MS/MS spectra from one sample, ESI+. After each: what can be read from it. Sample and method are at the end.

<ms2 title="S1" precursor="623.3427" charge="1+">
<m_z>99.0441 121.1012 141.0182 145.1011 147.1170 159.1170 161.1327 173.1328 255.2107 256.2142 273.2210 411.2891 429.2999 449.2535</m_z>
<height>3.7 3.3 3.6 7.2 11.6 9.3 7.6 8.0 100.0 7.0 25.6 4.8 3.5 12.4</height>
<label>"" "" "" "C11H13+" "C11H15+" "C12H15+" "C12H17+" "C13H17+" "C19H27+" "" "C19H29O+" "C27H39O3+" "" "C25H37O7+"</label>
</ms2>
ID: Likely formula C33H50O11 ([M+H]+, ion C33H51O11+). RT = 283 s.
Candidates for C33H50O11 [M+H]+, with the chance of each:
- CC1C2C(CC3C4CCC5CC(OC6OC(C(=O)O)C(O)C(O)C6O)CCC5(C)C4CCC32C)OC12CCC(C(=O)O)CO2 (in silico): 14%
- not listed: 86%

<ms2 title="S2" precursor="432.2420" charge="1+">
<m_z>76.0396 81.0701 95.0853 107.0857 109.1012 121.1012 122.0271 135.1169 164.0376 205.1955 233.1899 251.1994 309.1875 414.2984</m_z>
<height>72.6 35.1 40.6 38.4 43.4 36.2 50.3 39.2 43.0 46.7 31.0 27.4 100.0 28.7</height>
<label>"C2H6NO2+" "C6H9+" "C7H11+" "C8H11+" "C8H13+" "C9H13+" "C3H8NO2S+" "C10H15+" "C5H10NO3S+" "C15H25+" "C16H25O+" "" "C18H29O2S+" ""</label>
</ms2>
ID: Likely formula C21H37NO6S ([M+H]+, ion C21H38NO6S+). RT = 284 s

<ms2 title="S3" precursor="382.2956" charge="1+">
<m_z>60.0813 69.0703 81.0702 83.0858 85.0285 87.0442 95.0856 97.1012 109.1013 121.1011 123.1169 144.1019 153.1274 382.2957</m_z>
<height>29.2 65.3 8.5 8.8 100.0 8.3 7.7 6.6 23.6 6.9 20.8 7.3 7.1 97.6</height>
<label>"C3H10N+" "C5H9+" "C6H9+" "C6H11+" "C4H5O2+" "C4H7O2+" "C7H11+" "C7H13+" "C8H13+" "C9H13+" "C9H15+" "C7H14NO2+" "C10H17O+" "C22H40NO4+ (precursor)"</label>
</ms2>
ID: The ion is C22H40NO4+. RT = 285 s

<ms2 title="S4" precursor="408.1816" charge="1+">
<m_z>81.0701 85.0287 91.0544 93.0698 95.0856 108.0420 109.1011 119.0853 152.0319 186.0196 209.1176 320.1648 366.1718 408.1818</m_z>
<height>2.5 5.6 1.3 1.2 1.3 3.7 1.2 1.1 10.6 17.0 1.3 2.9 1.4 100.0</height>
<label>"C6H9+" "C4H5O2+" "C7H7+" "C7H9+" "C7H11+" "C4H7NNaO+" "C8H13+" "C9H11+" "C5H7NNaO3+" "" "C12H17O3+" "C16H27NNaO2S+ loss of C3H4O3" "C17H29NNaO4S+ loss of C2H2O" "C19H31NNaO5S+ (precursor)"</label>
</ms2>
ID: Likely formula C19H31NO5S ([M+Na]+, ion C19H31NNaO5S+). Class: Carboxylic acids and derivatives. RT = 288 s

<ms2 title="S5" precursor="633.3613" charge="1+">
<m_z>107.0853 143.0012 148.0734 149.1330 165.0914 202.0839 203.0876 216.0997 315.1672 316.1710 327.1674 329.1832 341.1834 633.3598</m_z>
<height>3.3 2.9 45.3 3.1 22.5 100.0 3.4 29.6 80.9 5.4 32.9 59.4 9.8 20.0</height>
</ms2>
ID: Not annotated. RT = 289 s

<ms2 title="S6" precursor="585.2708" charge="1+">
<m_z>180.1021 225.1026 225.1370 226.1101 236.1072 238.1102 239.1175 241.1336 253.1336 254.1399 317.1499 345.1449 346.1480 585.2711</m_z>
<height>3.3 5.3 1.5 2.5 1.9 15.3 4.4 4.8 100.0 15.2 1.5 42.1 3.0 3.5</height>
<label>"" "C14H13N2O+" "" "" "" "C15H14N2O+•" "C15H15N2O+" "C15H17N2O+" "C16H17N2O+" "" "" "C18H21N2O5+" "" "C33H37N4O6+ (precursor)"</label>
</ms2>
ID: Likely formula C33H36N4O6 ([M+H]+, ion C33H37N4O6+). Class: Tetrapyrroles and derivatives. RT = 289 s.
Candidates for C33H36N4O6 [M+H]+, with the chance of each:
- C=CC1=C(C)C(=Cc2[nH]c(Cc3[nH]c(C=C4NC(=O)C(C)=C4CCC(=O)O)c(CCC(=O)O)c3C)c(C)c2C=C)NC1=O: 7%
- C=CC1=C(C)C(=O)NC1=Cc1[nH]c(Cc2[nH]c(C=C3NC(=O)C(C)=C3CCC(=O)O)c(CCC(=O)O)c2C)c(C)c1C=C: 6%
- C=CC1=C(C)C(=O)NC1=Cc1[nH]c(Cc2[nH]c(C=C3NC(=O)C(C)=C3CCC(=O)O)c(CCC(=O)O)c2C)c(C=C)c1C: 5%
- not listed: 82%

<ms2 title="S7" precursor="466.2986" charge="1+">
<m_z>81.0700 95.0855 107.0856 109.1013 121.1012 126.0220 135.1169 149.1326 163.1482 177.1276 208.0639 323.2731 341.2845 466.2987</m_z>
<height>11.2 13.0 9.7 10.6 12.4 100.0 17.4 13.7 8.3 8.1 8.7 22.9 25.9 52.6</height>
<label>"C6H9+" "C7H11+" "C8H11+" "C8H13+" "C9H13+" "C2H8NO3S+" "C10H15+" "C11H17+" "C12H19+" "C12H17O+" "C7H14NO4S+" "C24H35+" "C24H37O+" "C26H44NO4S+ (precursor)"</label>
</ms2>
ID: The ion is C26H44NO4S+. Class: Steroids and steroid derivatives. RT = 298 s

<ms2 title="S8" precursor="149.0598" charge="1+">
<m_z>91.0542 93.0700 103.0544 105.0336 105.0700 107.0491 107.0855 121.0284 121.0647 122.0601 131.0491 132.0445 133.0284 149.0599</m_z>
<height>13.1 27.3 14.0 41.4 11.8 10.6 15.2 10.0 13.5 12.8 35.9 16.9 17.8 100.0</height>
<label>"C7H7+ loss of C2H2O2" "C7H9+ loss of C2O2" "C8H7+ loss of CH2O2" "C7H5O+ loss of C2H4O" "C8H9+ loss of CO2" "C7H7O+ loss of C2H2O" "" "C7H5O2+ loss of C2H4" "C8H9O+ loss of CO" "" "C9H7O+ loss of H2O" "" "C8H5O2+ loss of CH4" "C9H9O2+ (precursor)"</label>
</ms2>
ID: The ion is C9H9O2+. RT = 300 s

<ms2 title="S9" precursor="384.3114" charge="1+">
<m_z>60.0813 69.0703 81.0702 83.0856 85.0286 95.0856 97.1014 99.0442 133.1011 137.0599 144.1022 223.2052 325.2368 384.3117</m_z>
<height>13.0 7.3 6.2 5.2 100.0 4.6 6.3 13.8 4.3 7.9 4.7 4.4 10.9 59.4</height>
<label>"C3H10N+" "C5H9+" "C6H9+" "C6H11+" "C4H5O2+" "C7H11+" "C7H13+" "C5H7O2+" "C10H13+" "C8H9O2+" "C7H14NO2+" "C15H27O+" "C19H33O4+ loss of C3H9N" "C22H42NO4+ (precursor)"</label>
</ms2>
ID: Lipid: CAR 15:1 (C22H41NO4, [M+H]+). RT = 305 s

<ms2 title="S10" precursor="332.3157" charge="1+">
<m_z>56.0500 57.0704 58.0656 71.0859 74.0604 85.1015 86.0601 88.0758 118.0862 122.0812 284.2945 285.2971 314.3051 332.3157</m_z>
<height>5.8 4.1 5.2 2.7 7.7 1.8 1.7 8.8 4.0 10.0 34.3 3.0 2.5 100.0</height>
<label>"C3H6N+" "C4H9+" "C3H8N+" "C5H11+" "C3H8NO+" "C6H13+" "C4H8NO+" "C4H10NO+" "C5H12NO2+" "C4H12NO3+" "C18H38NO+ loss of CH4O2" "" "C19H40NO2+ loss of H2O" "C19H42NO3+ (precursor)"</label>
</ms2>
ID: The ion is C19H42NO3+. Class: Organonitrogen compounds. RT = 306 s

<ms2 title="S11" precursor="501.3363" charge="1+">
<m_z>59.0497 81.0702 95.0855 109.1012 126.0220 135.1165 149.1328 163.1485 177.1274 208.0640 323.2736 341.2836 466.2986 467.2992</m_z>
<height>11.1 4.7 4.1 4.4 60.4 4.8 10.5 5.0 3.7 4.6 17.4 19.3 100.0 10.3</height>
<label>"C3H7O+" "C6H9+" "C7H11+" "C8H13+" "C2H8NO3S+" "C10H15+" "C11H17+" "C12H19+" "" "C7H14NO4S+" "C24H35+" "C24H37O+" "C26H44NO4S+ loss of H2O + NH3" ""</label>
</ms2>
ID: [M+NH4]+ of C26H45NO5S: Taurolithocholic acid, CC(CCC(=O)NCCS(=O)(=O)O)C1CCC2C3CCC4CC(O)CCC4(C)C3CCC12C, or an isomer much like it. Class: Steroids and steroid derivatives. RT = 313 s.
Candidates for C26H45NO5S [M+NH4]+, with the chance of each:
- Taurolithocholic acid, CC(CCC(=O)NCCS(=O)(=O)O)C1CCC2C3CCC4CC(O)CCC4(C)C3CCC12C: 41%
- CC(CCC(=O)NCCS(=O)(=O)O)C1CCC2C3CCC4CC(O)CCC4(C)C3CC(C)C12: 3%
- not listed: 56%

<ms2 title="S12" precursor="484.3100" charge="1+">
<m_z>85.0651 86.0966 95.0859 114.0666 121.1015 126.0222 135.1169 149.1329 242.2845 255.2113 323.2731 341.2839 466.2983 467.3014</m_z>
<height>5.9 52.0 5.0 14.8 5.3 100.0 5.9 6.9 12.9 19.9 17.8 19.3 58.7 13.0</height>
<label>"C5H9O+" "" "C7H11+" "" "C9H13+" "C2H8NO3S+" "C10H15+" "C11H17+" "" "" "C24H35+" "C24H37O+" "C26H44NO4S+ loss of H2O" ""</label>
</ms2>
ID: Formula C26H45NO5S, ion [M+H]+. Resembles Taurolithocholic acid (CC(CCC(=O)NCCS(=O)(=O)O)C1CCC2C3CCC4CC(O)CCC4(C)C3CCC12C) but not peak for peak; possibly an isomer. (Lipids and lipid-like molecules > Steroids and steroid derivatives). RT = 316 s

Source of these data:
Source: Homo sapiens
Mass spectrometer: Q Exactive
Preparation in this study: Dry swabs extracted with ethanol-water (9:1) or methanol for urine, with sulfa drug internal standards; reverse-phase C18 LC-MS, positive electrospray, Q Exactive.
Extract: methanol
Material: urine
Method: C18 positive ESI, Q Exactive
Clinical group: healthy
Project: Amerindians UrbanizationGradient
Repository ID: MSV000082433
